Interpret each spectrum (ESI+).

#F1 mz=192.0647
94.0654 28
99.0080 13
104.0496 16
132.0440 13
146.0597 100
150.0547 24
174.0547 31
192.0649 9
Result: The ion is C10H10NO3+. (p = 1.00). Eluted at 5.4 min.
Peak assignments: 94.0654 C6H8N+ loss of C4H2O3; 99.0080 C4H3O3+ loss of C6H7N; 104.0496 C7H6N+ loss of C3H4O3; 132.0440 C8H6NO+ loss of C2H4O2; 146.0597 C9H8NO+ loss of CH2O2; 150.0547 C8H8NO2+ loss of C2H2O; 174.0547 C10H8NO2+ loss of H2O; 192.0649 C10H10NO3+ (precursor)

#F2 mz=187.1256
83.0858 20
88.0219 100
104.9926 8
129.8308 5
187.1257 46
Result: Ion C9H19N2S+, likely [M+H]+ of C9H18N2S; structure open. (p = 0.91). Eluted at 5.9 min.
Structure candidates for C9H18N2S [M+H]+, most likely first: 3-cyclohexyl-1,1-dimethylthiourea, CN(C)C(=S)NC1CCCCC1: 0.23; 3-butyl-2,3,6,7-tetrahydro-1,4-thiazepin-5-amine, CCCCC1CSCCC(N)=N1: 0.04; other: 0.73
Peak assignments: 83.0858 C6H11+ loss of C3H8N2S; 88.0219 C3H6NS+ loss of C6H13N; 187.1257 C9H19N2S+ (precursor)

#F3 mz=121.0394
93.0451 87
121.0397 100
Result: Ion C6H5N2O+, likely [M+H]+ of C6H4N2O; structure open. (p = 0.92). Eluted at 6.1 min.
Peak assignments: 93.0451 C5H5N2+ loss of CO; 121.0397 C6H5N2O+ (precursor)

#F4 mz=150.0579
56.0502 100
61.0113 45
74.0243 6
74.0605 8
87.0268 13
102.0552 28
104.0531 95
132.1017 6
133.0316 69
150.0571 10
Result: [M+H]+, C5H11NO2S, CSCCC(N)C(=O)O, Methionine [level 2]. Class: Carboxylic acids and derivatives. Eluted at 6.2 min.
Peak assignments: 56.0502 C3H6N+ loss of C2H6O2S; 61.0113 C2H5S+ loss of C3H7NO2; 74.0243 C2H4NO2+ loss of C3H8S; 74.0605 C3H8NO+ loss of C2H4OS; 87.0268 C4H7S+ loss of CH5NO2; 102.0552 C4H8NO2+ loss of CH4S; 104.0531 C4H10NS+ loss of CH2O2; 133.0316 C5H9O2S+ loss of NH3; 150.0571 C5H12NO2S+ (precursor)

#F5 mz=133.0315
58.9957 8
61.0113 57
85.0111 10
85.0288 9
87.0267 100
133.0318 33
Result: The ion is C5H9O2S+. Likely class: Lactones. (p = 1.00). Eluted at 6.2 min.
Peak assignments: 58.9957 C2H3S+ loss of C3H6O2; 61.0113 C2H5S+ loss of C3H4O2; 85.0111 C4H5S+ loss of CH4O2; 85.0288 C4H5O2+ loss of CH4S; 87.0267 C4H7S+ loss of CH2O2; 133.0318 C5H9O2S+ (precursor)

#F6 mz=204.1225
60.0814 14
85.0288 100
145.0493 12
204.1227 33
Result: The ion is C9H18NO4+. Likely class: Carboxylic acids and derivatives. (p = 1.00). Eluted at 6.8 min.
Peak assignments: 60.0814 C3H10N+ loss of C6H8O4; 85.0288 C4H5O2+ loss of C5H13NO2; 145.0493 C6H9O4+ loss of C3H9N; 204.1227 C9H18NO4+ (precursor)

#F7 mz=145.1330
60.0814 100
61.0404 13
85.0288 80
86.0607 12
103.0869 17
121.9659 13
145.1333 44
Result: Ion C7H17N2O+, likely [M+H]+ of C7H16N2O; structure open. Likely class: Organic carbonic acids and derivatives. (p = 0.97). Eluted at 6.9 min.
Structure candidates for C7H16N2O [M+H]+, most likely first: 1,3-Dipropan-2-ylurea, CC(C)NC(=O)NC(C)C: 0.11; 1,3-dipropylurea, CCCNC(=O)NCCC: 0.05; other: 0.84
Peak assignments: 60.0814 C3H10N+ loss of C4H7NO; 86.0607 C4H8NO+ loss of C3H9N; 103.0869 C4H11N2O+ loss of C3H6; 145.1333 C7H17N2O+ (precursor)

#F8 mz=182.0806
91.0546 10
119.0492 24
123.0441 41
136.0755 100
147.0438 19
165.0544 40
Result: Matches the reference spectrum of Tyrosine. Formula C9H11NO3, ion [M+H]+, structure NC(Cc1ccc(O)cc1)C(=O)O. (Organic acids and derivatives / Carboxylic acids and derivatives). Eluted at 6.9 min.
Peak assignments: 91.0546 C7H7+ loss of C2H5NO3; 119.0492 C8H7O+ loss of CH5NO2; 123.0441 C7H7O2+ loss of C2H5NO; 136.0755 C8H10NO+ loss of CH2O2; 147.0438 C9H7O2+ loss of H2O + NH3; 165.0544 C9H9O3+ loss of NH3

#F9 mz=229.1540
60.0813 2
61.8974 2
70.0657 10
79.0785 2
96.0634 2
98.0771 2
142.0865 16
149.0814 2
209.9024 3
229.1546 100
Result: The ion is C11H21N2O3+. Likely class: Carboxylic acids and derivatives. (p = 0.96). Eluted at 7.1 min.
Structure candidates, most likely first: Tmap, CC(C(=O)N1CCCC1C(=O)[O-])[N+](C)(C)C as [M]+: 0.10; C[N+](C)(C)CCC(=O)N1CCCC1C(=O)O as [M]+ (in silico): 0.03; other: 0.87
Peak assignments: 60.0813 C3H10N+ loss of C8H11NO3; 70.0657 C4H8N+ loss of C7H13NO3; 142.0865 C7H12NO2+ loss of C4H9NO; 229.1546 C11H21N2O3+ (precursor)

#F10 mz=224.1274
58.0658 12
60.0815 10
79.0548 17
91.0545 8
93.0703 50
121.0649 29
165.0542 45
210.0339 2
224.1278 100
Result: The ion is C12H18NO3+. (p = 1.00). Eluted at 7.2 min.
Peak assignments: 58.0658 C3H8N+ loss of C9H10O3; 60.0815 C3H10N+ loss of C9H8O3; 79.0548 C6H7+ loss of C6H11NO3; 91.0545 C7H7+ loss of C5H11NO3; 93.0703 C7H9+ loss of C5H9NO3; 121.0649 C8H9O+ loss of C4H9NO2; 165.0542 C9H9O3+ loss of C3H9N; 224.1278 C12H18NO3+ (precursor)

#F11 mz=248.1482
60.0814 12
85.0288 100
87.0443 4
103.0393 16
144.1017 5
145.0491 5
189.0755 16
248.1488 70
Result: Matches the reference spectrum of CAR 4:0;O: C11H21NO5, ion [M+H]+. Compound class: acylcarnitine. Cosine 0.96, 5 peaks. Eluted at 7.4 min.
Peak assignments: 60.0814 C3H10N+ loss of C8H12O5; 85.0288 C4H5O2+ loss of C7H17NO3; 103.0393 C4H7O3+ loss of C7H15NO2; 144.1017 C7H14NO2+ loss of C4H8O3; 189.0755 C8H13O5+ loss of C3H9N; 248.1488 C11H22NO5+ (precursor)

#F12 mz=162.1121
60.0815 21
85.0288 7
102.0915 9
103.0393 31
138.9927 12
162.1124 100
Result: The ion is C7H16NO3+. (p = 1.00). Eluted at 8.2 min.
Peak assignments: 60.0815 C3H10N+ loss of C4H6O3; 85.0288 C4H5O2+ loss of C3H11NO; 102.0915 C5H12NO+ loss of C2H4O2; 103.0393 C4H7O3+ loss of C3H9N; 162.1124 C7H16NO3+ (precursor)

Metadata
Sample origin: Homo sapiens
MS platform: Q-Exactive HF
Treatment: after mindfulness training
Time: after training
Study: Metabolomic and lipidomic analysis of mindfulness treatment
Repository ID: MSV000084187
